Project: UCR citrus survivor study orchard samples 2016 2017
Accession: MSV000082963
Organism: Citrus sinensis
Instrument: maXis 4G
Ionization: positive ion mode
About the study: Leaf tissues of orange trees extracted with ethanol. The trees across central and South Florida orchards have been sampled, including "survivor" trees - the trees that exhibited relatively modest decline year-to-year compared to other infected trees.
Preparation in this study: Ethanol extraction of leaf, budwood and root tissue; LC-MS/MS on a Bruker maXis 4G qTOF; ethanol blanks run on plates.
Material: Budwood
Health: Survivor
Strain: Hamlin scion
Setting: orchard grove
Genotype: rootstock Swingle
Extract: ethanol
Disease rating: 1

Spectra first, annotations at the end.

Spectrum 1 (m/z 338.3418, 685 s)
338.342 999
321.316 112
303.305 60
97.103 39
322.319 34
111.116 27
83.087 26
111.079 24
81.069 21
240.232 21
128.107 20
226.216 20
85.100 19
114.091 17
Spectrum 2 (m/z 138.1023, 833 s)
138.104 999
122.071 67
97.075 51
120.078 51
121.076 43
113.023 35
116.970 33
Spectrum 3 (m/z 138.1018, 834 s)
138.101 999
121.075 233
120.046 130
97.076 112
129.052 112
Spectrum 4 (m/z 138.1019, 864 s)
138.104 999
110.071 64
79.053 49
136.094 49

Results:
1 (338.3418): Ion C22H44NO+, likely [M+H]+ of C22H43NO; structure open.
Assigned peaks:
338.342 C22H44NO+ (precursor)
321.316 C22H41O+ (loss of NH3)
303.305 C22H39+ (loss of H2O + NH3)
240.232 C15H30NO+ (loss of C7H14)
226.216 C14H28NO+
128.107 C7H14NO+
114.091 C6H12NO+
111.116 C8H15+
111.079 C7H11O+
85.100 C6H13+
81.069 C6H9+
2 (138.1023): The ion is C7H12N3+.
Assigned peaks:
138.104 C7H12N3+ (precursor)
122.071 C6H8N3+ (loss of CH4)
121.076 C7H9N2+ (loss of NH3)
97.075 C5H9N2+ (loss of C2H3N)
3 (138.1018): The ion is C7H12N3+.
Assigned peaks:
138.101 C7H12N3+ (precursor)
121.075 C7H9N2+ (loss of NH3)
97.076 C5H9N2+ (loss of C2H3N)
4 (138.1019): Ion C7H12N3+, likely [M+H]+ of C7H11N3; structure open.
Assigned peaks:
138.104 C7H12N3+ (precursor)
110.071 C5H8N3+ (loss of C2H4)
79.053 C6H7+ (loss of CH5N3)
Chance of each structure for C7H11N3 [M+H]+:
4,5,6,7-tetrahydroindazol-2-amine, Nn1cc2c(n1)CCCC2: 0.08
2-cyclopropyl-4,5-dimethyltriazole, Cc1nn(C2CC2)nc1C: 0.03
not listed: 0.89
